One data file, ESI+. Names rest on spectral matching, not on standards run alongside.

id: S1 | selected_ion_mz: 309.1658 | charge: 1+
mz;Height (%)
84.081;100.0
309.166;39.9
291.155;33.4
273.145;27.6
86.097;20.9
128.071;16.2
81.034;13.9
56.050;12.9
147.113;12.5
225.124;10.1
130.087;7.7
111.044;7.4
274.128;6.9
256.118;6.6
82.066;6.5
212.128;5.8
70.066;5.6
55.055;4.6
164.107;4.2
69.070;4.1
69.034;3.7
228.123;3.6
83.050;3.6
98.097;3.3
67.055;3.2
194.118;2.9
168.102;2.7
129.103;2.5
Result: [M+H]+ of C12H24N2O7. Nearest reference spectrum fructosyl-lysine, NC(CCCCNCC(=O)C(O)C(O)C(O)CO)C(=O)O; the fit is partial, so an isomer is as likely. (Organic acids and derivatives > Carboxylic acids and derivatives). Eluted at 181 s. Energy setting: 57.
Annotated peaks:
- m/z 55.055 C4H7+
- m/z 56.050 C3H6N+
- m/z 67.055 C5H7+
- m/z 69.034 C4H5O+
- m/z 70.066 C4H8N+
- m/z 81.034 C5H5O+
- m/z 82.066 C5H8N+
- m/z 83.050 C5H7O+
- m/z 84.081 C5H10N+
- m/z 98.097 C6H12N+
- m/z 111.044 C6H7O2+
- m/z 128.071 C6H10NO2+
- m/z 130.087 C6H12NO2+
- m/z 147.113 C6H15N2O2+
- m/z 164.107 C10H14NO+
- m/z 194.118 C11H16NO2+
- m/z 212.128 C11H18NO3+ (CH7NO4 lost)
- m/z 225.124 C11H17N2O3+ (CH8O4 lost)
- m/z 273.145 C12H21N2O5+ (2 H2O lost)
- m/z 291.155 C12H23N2O6+ (H2O lost)
- m/z 309.166 C12H25N2O7+ precursor

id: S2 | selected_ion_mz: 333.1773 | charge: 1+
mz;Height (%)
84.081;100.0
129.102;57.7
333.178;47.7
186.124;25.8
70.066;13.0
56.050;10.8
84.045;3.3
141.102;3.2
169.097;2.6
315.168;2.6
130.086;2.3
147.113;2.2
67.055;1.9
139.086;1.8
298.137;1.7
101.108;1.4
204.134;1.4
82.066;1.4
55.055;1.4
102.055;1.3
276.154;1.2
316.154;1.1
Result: Likely formula C13H24N4O6 ([M+H]+, ion C13H25N4O6+). Eluted at 182 s. Energy setting: 57.
Candidates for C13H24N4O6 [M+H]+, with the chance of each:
- 17% Lys-Gly-Glu, NCCCCC(N)C(=O)NCC(=O)NC(CCC(=O)O)C(=O)O
- 11% Gly-Lys-Glu, NCCCCC(NC(=O)CN)C(=O)NC(CCC(=O)O)C(=O)O
- 72% not listed
Annotated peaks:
- m/z 56.050 C3H6N+
- m/z 70.066 C4H8N+
- m/z 84.081 C5H10N+
- m/z 129.102 C6H13N2O+
- m/z 186.124 C8H16N3O2+
- m/z 333.178 C13H25N4O6+ precursor

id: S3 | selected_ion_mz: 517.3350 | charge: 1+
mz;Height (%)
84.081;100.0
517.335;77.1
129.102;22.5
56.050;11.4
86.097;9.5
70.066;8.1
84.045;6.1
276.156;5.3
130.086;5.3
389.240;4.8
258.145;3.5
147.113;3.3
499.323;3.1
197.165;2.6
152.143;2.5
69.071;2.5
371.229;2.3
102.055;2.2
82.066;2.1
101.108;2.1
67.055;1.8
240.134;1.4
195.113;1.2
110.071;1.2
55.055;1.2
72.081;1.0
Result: Likely formula C23H44N6O7 ([M+H]+, ion C23H45N6O7+). Class: Polypeptides. Eluted at 183 s. Energy setting: 57.
Annotated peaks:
- m/z 56.050 C3H6N+
- m/z 70.066 C4H8N+
- m/z 84.045 C4H6NO+
- m/z 84.081 C5H10N+
- m/z 86.097 C5H12N+
- m/z 129.102 C6H13N2O+
- m/z 130.086 C6H12NO2+
- m/z 276.156 C11H22N3O5+
- m/z 389.240 C17H33N4O6+
- m/z 517.335 C23H45N6O7+ precursor

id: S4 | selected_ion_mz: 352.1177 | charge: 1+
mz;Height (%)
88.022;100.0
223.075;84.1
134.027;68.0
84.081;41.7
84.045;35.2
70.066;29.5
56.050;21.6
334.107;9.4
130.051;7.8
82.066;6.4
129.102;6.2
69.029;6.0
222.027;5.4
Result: Likely formula C12H21N3O7S ([M+H]+, ion C12H22N3O7S+). Class: Carboxylic acids and derivatives. Eluted at 187 s. Energy setting: 57.
Candidates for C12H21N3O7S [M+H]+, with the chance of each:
- 14% NC(CCC(=O)NC(CCSCC(N)C(=O)O)C(=O)O)C(=O)O (in silico)
- 5% NC(CCSCC(NC(=O)CCC(N)C(=O)O)C(=O)O)C(=O)O (in silico)
- 81% not listed
Annotated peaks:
- m/z 56.050 C3H6N+
- m/z 70.066 C4H8N+
- m/z 82.066 C5H8N+
- m/z 84.045 C4H6NO+
- m/z 84.081 C5H10N+
- m/z 88.022 C3H6NS+
- m/z 129.102 C6H13N2O+
- m/z 130.051 C5H8NO3+
- m/z 134.027 C4H8NO2S+
- m/z 223.075 C7H15N2O4S+

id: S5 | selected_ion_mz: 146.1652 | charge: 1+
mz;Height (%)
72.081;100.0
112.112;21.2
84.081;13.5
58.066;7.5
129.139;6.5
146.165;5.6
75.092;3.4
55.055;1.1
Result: spermidine, C7H19N3, [M+H]+, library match (level 2). SMILES NCCCCNCCCN A positional isomer or stereoisomer could give the same spectrum. Belongs to Organonitrogen compounds. Eluted at 191 s. Energy setting: 57.
Annotated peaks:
- m/z 55.055 C4H7+ (C3H13N3 lost)
- m/z 58.066 C3H8N+ (C4H12N2 lost)
- m/z 72.081 C4H10N+ (*CCCCN)
- m/z 75.092 C3H11N2+ (C4H9N lost)
- m/z 129.139 C7H17N2+ (NH3 lost)
- m/z 146.165 C7H20N3+ precursor

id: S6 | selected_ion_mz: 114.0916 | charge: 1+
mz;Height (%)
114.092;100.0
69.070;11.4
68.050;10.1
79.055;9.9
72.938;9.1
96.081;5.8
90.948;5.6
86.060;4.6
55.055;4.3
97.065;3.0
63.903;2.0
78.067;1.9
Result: Composition C6H12NO+; not identified further. Eluted at 202 s. Energy setting: 57.
Annotated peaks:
- m/z 55.055 C4H7+ (C2H5NO lost)
- m/z 68.050 C4H6N+ (C2H6O lost)
- m/z 69.070 C5H9+ (CH3NO lost)
- m/z 79.055 C6H7+ (H2O + NH3 lost)
- m/z 86.060 C4H8NO+ (C2H4 lost)
- m/z 96.081 C6H10N+ (H2O lost)
- m/z 97.065 C6H9O+ (NH3 lost)
- m/z 114.092 C6H12NO+ precursor

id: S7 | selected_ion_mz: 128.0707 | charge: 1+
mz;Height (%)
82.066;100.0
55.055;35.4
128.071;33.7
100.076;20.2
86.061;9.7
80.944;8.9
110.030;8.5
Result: Composition C6H10NO2+; not identified further. Eluted at 204 s. Energy setting: 57.
Annotated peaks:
- m/z 55.055 C4H7+ (C2H3NO2 lost)
- m/z 82.066 C5H8N+ (CH2O2 lost)
- m/z 86.061 C4H8NO+ (C2H2O lost)
- m/z 100.076 C5H10NO+ (CO lost)
- m/z 128.071 C6H10NO2+ precursor

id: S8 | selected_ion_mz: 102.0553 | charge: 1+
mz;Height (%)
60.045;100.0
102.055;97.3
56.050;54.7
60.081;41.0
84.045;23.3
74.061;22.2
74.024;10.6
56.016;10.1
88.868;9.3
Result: Composition C4H8NO2+; not identified further. May be an in-source fragment. Eluted at 204 s. Energy setting: 57.
Annotated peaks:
- m/z 56.050 C3H6N+ (CH2O2 lost)
- m/z 60.045 C2H6NO+ (C2H2O lost)
- m/z 74.024 C2H4NO2+ (C2H4 lost)
- m/z 74.061 C3H8NO+ (CO lost)
- m/z 84.045 C4H6NO+ (H2O lost)
- m/z 102.055 C4H8NO2+ precursor

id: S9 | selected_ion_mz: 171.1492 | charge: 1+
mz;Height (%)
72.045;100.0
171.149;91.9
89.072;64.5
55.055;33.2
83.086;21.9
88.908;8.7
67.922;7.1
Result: Likely formula C9H18N2O ([M+H]+, ion C9H19N2O+). Eluted at 223 s. Energy setting: 57.
Candidates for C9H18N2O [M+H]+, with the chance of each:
- 44% 3-Cyclohexyl-1,1-dimethylurea, CN(C)C(=O)NC1CCCCC1
- 56% not listed
Annotated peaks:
- m/z 55.055 C4H7+
- m/z 72.045 C3H6NO+ (C6H13N lost)
- m/z 83.086 C6H11+ (C3H8N2O lost)
- m/z 89.072 C3H9N2O+ (C6H10 lost)
- m/z 171.149 C9H19N2O+ precursor

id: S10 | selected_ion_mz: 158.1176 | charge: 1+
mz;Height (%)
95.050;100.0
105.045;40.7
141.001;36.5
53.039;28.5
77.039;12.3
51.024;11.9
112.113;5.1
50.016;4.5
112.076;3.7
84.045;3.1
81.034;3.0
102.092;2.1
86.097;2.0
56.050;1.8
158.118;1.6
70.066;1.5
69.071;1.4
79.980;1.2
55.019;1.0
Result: Composition C8H16NO2+; not identified further. Eluted at 225 s. Energy setting: 57.
Annotated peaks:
- m/z 51.024 C4H3+
- m/z 53.039 C4H5+
- m/z 77.039 C6H5+ (C2H11NO2 lost)
- m/z 95.050 C6H7O+ (C2H9NO lost)
- m/z 112.113 C7H14N+ (CH2O2 lost)
- m/z 158.118 C8H16NO2+ precursor

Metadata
Mass spectrometer: Thermo Q Exactive HF hybrid Orbitrap
Sample: medium: Brain Heart Infusion; material: bacterial growth medium; dose: 20 µM; run type: medium control; chromatography: HILIC; ACQUITY UPLC BEH Amide (150 x 2.1mm,1.7um); sample source: bacterial growth media
Dataset: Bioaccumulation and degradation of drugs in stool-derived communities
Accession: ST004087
